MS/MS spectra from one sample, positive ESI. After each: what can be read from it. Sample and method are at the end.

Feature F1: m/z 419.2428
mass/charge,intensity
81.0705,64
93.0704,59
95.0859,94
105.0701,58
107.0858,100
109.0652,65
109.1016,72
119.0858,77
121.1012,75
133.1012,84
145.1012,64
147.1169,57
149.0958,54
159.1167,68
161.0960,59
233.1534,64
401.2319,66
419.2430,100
Ion formula C24H35O6+; adduct and structure open. Observed at 9.5 min.
Assigned peaks: 81.0705 C6H9+; 93.0704 C7H9+; 95.0859 C7H11+; 105.0701 C8H9+; 107.0858 C8H11+; 109.0652 C7H9O+; 109.1016 C8H13+; 119.0858 C9H11+; 147.1169 C11H15+; 159.1167 C12H15+; 233.1534 C15H21O2+; 401.2319 C24H33O5+ (H2O lost); 419.2430 precursor

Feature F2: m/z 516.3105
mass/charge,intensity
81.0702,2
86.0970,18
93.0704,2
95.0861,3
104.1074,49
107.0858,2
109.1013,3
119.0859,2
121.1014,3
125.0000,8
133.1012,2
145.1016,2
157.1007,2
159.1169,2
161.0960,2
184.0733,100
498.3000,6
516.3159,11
Formula only (level 4): ion C33H42NO4+; adduct uncertain. Observed at 9.5 min.
Assigned peaks: 86.0970 C5H12N+; 104.1074 C5H14NO+; 184.0733 C9H12O4+•; 498.3000 C33H40NO3+ (H2O lost); 516.3159 precursor

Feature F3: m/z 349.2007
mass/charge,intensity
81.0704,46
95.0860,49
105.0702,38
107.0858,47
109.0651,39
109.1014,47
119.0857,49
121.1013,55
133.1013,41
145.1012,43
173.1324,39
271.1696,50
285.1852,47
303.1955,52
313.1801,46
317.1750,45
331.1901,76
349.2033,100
No confident match or formula. Observed at 9.5 min.

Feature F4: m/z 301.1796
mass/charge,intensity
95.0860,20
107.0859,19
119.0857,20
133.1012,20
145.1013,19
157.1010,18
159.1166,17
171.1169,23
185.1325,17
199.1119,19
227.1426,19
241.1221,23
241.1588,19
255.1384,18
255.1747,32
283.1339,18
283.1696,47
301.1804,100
Ion formula C19H25O3+; adduct and structure open. Observed at 9.6 min.
Assigned peaks: 95.0860 C7H11+; 107.0859 C8H11+; 119.0857 C9H11+; 157.1010 C12H13+; 159.1166 C12H15+; 171.1169 C13H15+; 185.1325 C14H17+; 199.1119 C14H15O+; 227.1426 C16H19O+ (C3H6O2 lost); 241.1221 C16H17O2+ (C3H8O lost); 241.1588 C17H21O+ (C2H4O2 lost); 255.1384 C17H19O2+ (C2H6O lost); 255.1747 C18H23O+ (CH2O2 lost); 283.1696 C19H23O2+ (H2O lost); 301.1804 precursor

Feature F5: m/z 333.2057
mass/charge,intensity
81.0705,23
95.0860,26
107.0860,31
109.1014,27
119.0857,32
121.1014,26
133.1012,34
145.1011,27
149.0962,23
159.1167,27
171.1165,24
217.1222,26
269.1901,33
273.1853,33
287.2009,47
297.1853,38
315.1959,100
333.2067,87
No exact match. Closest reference: 3,8,12,16-tetramethyl-7,18-dioxatricyclo[13.3.0.06,8]octadeca-2,11,15-trien-17-one, CC1=CCCC2(C)OC2CCC(C)=CC2OC(=O)C(C)=C2CC1 ([M+H]+ 317.2111), shifted by +15.9949 (+O). Likely C20H28O4, observed as [M+H]+. The scaffold is a hypothesis. Observed at 9.7 min.
Assigned peaks: 81.0705 C6H9+; 95.0860 C7H11+; 107.0860 C8H11+; 109.1014 C8H13+; 119.0857 C9H11+; 159.1167 C12H15+; 171.1165 C13H15+; 217.1222 C14H17O2+; 269.1901 C19H25O+ (CH2O2 + H2O lost); 273.1853 C18H25O2+ (C2H4O2 lost); 287.2009 C19H27O2+ (CH2O2 lost); 297.1853 C20H25O2+ (2 H2O lost); 315.1959 C20H27O3+ (H2O lost); 333.2067 precursor

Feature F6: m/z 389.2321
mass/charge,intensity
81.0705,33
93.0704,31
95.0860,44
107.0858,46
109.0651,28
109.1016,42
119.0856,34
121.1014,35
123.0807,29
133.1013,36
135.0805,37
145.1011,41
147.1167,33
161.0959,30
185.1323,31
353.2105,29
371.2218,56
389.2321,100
Ion formula C23H33O5+; adduct and structure open. Observed at 9.7 min.
Assigned peaks: 81.0705 C6H9+; 93.0704 C7H9+; 95.0860 C7H11+; 107.0858 C8H11+; 109.0651 C7H9O+; 109.1016 C8H13+; 119.0856 C9H11+; 147.1167 C11H15+; 185.1323 C14H17+; 353.2105 C23H29O3+ (2 H2O lost); 371.2218 C23H31O4+ (H2O lost); 389.2321 precursor

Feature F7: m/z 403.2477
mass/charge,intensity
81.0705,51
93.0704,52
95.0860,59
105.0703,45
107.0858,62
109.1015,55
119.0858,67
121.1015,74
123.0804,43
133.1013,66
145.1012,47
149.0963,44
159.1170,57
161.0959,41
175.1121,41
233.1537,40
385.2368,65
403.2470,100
Ion C24H35O5+, likely [M+H]+ of C24H34O5; structure open. Observed at 9.9 min.
Assigned peaks: 81.0705 C6H9+; 93.0704 C7H9+; 95.0860 C7H11+; 105.0703 C8H9+; 107.0858 C8H11+; 109.1015 C8H13+; 119.0858 C9H11+; 159.1170 C12H15+; 175.1121 C12H15O+; 233.1537 C15H21O2+; 385.2368 C24H33O4+ (H2O lost); 403.2470 precursor

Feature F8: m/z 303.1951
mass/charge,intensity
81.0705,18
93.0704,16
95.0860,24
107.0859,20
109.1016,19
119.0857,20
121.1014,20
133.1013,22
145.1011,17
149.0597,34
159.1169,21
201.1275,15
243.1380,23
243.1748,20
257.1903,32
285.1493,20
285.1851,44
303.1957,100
Ion formula C19H27O3+; adduct and structure open. Observed at 9.9 min.
Assigned peaks: 81.0705 C6H9+; 93.0704 C7H9+; 95.0860 C7H11+; 107.0859 C8H11+; 109.1016 C8H13+; 119.0857 C9H11+; 149.0597 C9H9O2+; 159.1169 C12H15+; 201.1275 C14H17O+; 243.1380 C16H19O2+ (C3H8O lost); 243.1748 C17H23O+ (C2H4O2 lost); 257.1903 C18H25O+ (CH2O2 lost); 285.1851 C19H25O2+ (H2O lost); 303.1957 precursor

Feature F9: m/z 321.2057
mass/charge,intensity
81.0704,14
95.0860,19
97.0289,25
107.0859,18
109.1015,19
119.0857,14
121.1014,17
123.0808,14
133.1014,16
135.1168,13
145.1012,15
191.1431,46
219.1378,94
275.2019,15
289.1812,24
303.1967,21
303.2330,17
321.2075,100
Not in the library, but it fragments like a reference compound (CC(C(=O)O)=C1CCC2(C)CCC(=O)C(C)C2C1=O) offset by +56.0626 = +C4H8. Ion C19H29O4+, neutral C19H28O4. Treat the relationship as a lead only. Observed at 10.1 min.
Assigned peaks: 81.0704 C6H9+; 95.0860 C7H11+; 107.0859 C8H11+; 119.0857 C9H11+; 135.1168 C10H15+; 191.1431 C13H19O+; 219.1378 C14H19O2+; 321.2075 precursor

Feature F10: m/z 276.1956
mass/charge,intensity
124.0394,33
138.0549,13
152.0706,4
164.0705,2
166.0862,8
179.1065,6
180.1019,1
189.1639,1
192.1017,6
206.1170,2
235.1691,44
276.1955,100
Ion formula C17H26NO2+; adduct and structure open. Observed at 10.2 min.
Assigned peaks: 124.0394 C6H6NO2+; 138.0549 C7H8NO2+; 152.0706 C8H10NO2+; 166.0862 C9H12NO2+; 179.1065 C11H15O2+ (C6H11N lost); 192.1017 C11H14NO2+ (C6H12 lost); 235.1691 C15H23O2+ (C2H3N lost); 276.1955 precursor

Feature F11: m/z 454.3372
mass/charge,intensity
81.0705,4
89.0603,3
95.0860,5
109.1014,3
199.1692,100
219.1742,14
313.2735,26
Ion C22H48NO8+, likely [M+NH4]+ of C22H44O8; structure open. Class: Fatty Acyls. Observed at 10.2 min.
Chance of each structure for C22H44O8 [M+NH4]+: CCCCCCCCCC(=O)OCCOCCOCCOCCOCCOCCO 0.50; something else 0.50
Assigned peaks: 95.0860 C7H11+; 199.1692 C12H23O2+; 219.1742 C15H23O+; 313.2735 C19H37O3+

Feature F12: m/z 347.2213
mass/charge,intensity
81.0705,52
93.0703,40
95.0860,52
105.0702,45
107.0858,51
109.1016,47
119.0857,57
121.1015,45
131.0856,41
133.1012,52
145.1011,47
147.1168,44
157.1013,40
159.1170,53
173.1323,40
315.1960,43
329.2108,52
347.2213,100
Ion formula C21H31O4+; adduct and structure open. Observed at 10.2 min.
Assigned peaks: 81.0705 C6H9+; 93.0703 C7H9+; 95.0860 C7H11+; 105.0702 C8H9+; 107.0858 C8H11+; 109.1016 C8H13+; 119.0857 C9H11+; 131.0856 C10H11+; 147.1168 C11H15+; 157.1013 C12H13+; 159.1170 C12H15+; 173.1323 C13H17+; 315.1960 C20H27O3+ (CH4O lost); 329.2108 C21H29O3+ (H2O lost); 347.2213 precursor

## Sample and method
Source given for the study: environmental samples
Mass spectrometer: Q Exactive
Preparation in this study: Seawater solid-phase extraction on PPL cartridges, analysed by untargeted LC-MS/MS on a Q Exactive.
Material: coastal sea water DOM
Extract: PPL solid-phase extraction
Study: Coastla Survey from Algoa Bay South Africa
